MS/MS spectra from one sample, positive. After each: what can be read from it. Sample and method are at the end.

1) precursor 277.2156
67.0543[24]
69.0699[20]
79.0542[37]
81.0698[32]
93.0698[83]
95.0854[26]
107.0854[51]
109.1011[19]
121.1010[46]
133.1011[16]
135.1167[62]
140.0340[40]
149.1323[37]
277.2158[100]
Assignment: The ion is C18H29O2+. May be an in-source fragment. Estimated probability 1.00. RT = 567 s.
Annotated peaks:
67.0543 C5H7+
69.0699 C5H9+
79.0542 C6H7+
81.0698 C6H9+
93.0698 C7H9+
95.0854 C7H11+
107.0854 C8H11+
109.1011 C8H13+
133.1011 C10H13+
135.1167 C10H15+
149.1323 C11H17+
277.2158 C18H29O2+ (precursor)

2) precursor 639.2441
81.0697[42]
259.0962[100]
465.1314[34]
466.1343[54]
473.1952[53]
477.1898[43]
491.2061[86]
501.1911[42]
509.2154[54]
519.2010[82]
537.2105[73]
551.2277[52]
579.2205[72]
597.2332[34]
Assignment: Level 3: C34H38O12 | [M+H]+ | CC(=O)OC1(C)C(=O)C2=COC3(C=C2C(=C2C(=O)C(C)(OC(C)=O)C(=O)C4=COC5(CCCC(C)O5)CC42)C1=O)CCCC(C)O3 or isomer. RT = 570 s.
Annotated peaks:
81.0697 C6H9+
259.0962 C15H15O4+
473.1952 C29H29O6+
477.1898 C28H29O7+
491.2061 C29H31O7+
501.1911 C30H29O7+
509.2154 C29H33O8+
519.2010 C30H31O8+
537.2105 C30H33O9+
551.2277 C31H35O9+ (loss of C3H4O3)
579.2205 C32H35O10+ (loss of C2H4O2)
597.2332 C32H37O11+ (loss of C2H2O)

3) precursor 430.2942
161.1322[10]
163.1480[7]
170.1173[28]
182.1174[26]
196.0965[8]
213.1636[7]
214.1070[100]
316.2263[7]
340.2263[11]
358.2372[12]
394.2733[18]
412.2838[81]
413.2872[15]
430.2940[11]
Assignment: [M+H]+ of C26H39NO4; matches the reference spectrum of CCC(C)c1c(O)c(C(=O)C2C3C(C)CC(C)CC3C=CC2C2(C)OC2C)c(O)n1C. No standard was run, so an isomer is possible. RT = 564 s.
Annotated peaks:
161.1322 C12H17+
163.1480 C12H19+
170.1173 C9H16NO2+ from *c1c(O)c(C(C)CC)n(C)c1O
182.1174 C10H16NO2+
196.0965 C10H14NO3+ from *C(=O)c1c(O)c(C(C)CC)n(C)c1O
213.1636 C16H21+
214.1070 C10H16NO4+
316.2263 C20H30NO2+
340.2263 C22H30NO2+ (loss of C4H10O2)
358.2372 C22H32NO3+ from *C1C=CC2CC(C)CC(C)C2C1C(=O)c1c(O)c(C(C)CC)n(C)c1O
394.2733 C26H36NO2+ (loss of 2 H2O)
412.2838 C26H38NO3+ (loss of H2O)
430.2940 C26H40NO4+ (precursor)

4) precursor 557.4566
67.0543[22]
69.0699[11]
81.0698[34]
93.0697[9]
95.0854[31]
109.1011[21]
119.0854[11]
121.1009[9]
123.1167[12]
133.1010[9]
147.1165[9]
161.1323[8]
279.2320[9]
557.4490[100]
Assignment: No confident match or formula. RT = 566 s

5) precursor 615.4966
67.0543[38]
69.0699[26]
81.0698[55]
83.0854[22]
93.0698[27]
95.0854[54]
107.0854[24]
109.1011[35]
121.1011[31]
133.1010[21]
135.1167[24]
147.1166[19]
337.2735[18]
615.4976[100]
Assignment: The ion is C39H67O5+. Estimated probability 0.99. RT = 564 s.
Annotated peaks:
67.0543 C5H7+
69.0699 C5H9+
81.0698 C6H9+
83.0854 C6H11+
93.0698 C7H9+
95.0854 C7H11+
107.0854 C8H11+
109.1011 C8H13+
133.1010 C10H13+
135.1167 C10H15+
147.1166 C11H15+
337.2735 C21H37O3+
615.4976 C39H67O5+ (precursor)

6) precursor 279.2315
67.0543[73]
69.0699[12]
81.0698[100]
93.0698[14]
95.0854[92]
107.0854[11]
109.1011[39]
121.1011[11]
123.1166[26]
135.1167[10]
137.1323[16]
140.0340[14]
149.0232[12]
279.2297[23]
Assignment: The ion is C18H31O2+. Estimated probability 1.00. RT = 566 s.
Annotated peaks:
67.0543 C5H7+
69.0699 C5H9+
81.0698 C6H9+
93.0698 C7H9+
95.0854 C7H11+
107.0854 C8H11+
109.1011 C8H13+
123.1166 C9H15+
135.1167 C10H15+
137.1323 C10H17+
279.2297 C18H31O2+ (precursor)

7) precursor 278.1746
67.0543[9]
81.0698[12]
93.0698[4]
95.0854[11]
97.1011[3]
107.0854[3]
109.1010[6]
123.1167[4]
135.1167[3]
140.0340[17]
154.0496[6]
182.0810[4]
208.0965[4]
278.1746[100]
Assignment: Likely formula C16H23NO3 ([M+H]+, ion C16H24NO3+). Estimated probability 0.98. RT = 564 s.
Possible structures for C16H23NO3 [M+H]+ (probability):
Cordypyridone B, C=CC1(C)CC(C)CC(C)C1c1c(O)ccn(O)c1=O 18%
CC1CC(C)C2c3c(ccn(O)c3=O)OC(C)C2(C)C1 8%
Asperpyridone A, COn1ccc2c(c1=O)C1C(C)CC(C)CC1C(C)O2 4%
Hypocrellutin A, CC1CC(C)C2c3c(ccn(O)c3=O)OC(C)(C1)C2C 4%
Methyl pyridoxatin, C=CC1CC(C)CC(C)C1c1c(O)ccn(OC)c1=O 3%
something else 63%
Annotated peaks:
67.0543 C5H7+
81.0698 C6H9+
93.0698 C7H9+
95.0854 C7H11+
97.1011 C7H13+
107.0854 C8H11+
109.1010 C8H13+
123.1167 C9H15+
135.1167 C10H15+
140.0340 C6H6NO3+
154.0496 C7H8NO3+
182.0810 C9H12NO3+ (loss of C7H12)
208.0965 C11H14NO3+ (loss of C5H10)
278.1746 C16H24NO3+ (precursor)

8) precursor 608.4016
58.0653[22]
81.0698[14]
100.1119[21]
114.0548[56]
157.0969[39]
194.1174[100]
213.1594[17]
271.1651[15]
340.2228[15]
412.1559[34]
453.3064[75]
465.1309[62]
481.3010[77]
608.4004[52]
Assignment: Likely formula C31H53N5O7 ([M+H]+, ion C31H54N5O7+). Class: Peptidomimetics. Estimated probability 1.00. RT = 568 s.
Possible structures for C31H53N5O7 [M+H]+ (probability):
CCC(C)C1NC(=O)C2CCCN2C(=O)C(C(C)CC)OC(=O)CCNC(=O)C(C)N(C)C(=O)C(C(C)CC)N(C)C1=O 10%
CCC(C)C1N=C(O)C2CCCN2C(=O)C(CC(C)C)OC(=O)CCN=C(O)C(C)N(C)C(=O)C(C(C)CC)N(C)C1=O 5%
something else 85%
Annotated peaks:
58.0653 C3H8N+
81.0698 C6H9+
100.1119 C6H14N+
114.0548 C5H8NO2+
157.0969 C7H13N2O2+
194.1174 C11H16NO2+
213.1594 C11H21N2O2+
271.1651 C13H23N2O4+
340.2228 C17H30N3O4+
453.3064 C23H41N4O5+
481.3010 C24H41N4O6+
608.4004 C31H54N5O7+ (precursor)

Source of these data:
Organism or sample type: Alternaria
Mass spectrometer: Q Exactive
Method: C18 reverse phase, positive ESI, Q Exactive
Material: fungal culture extract
Time: 3 weeks
Extract: ethyl acetate
Study: Chemical and Genetic Fungal Diversity
Keywords: LCMS, ALTERNARIA
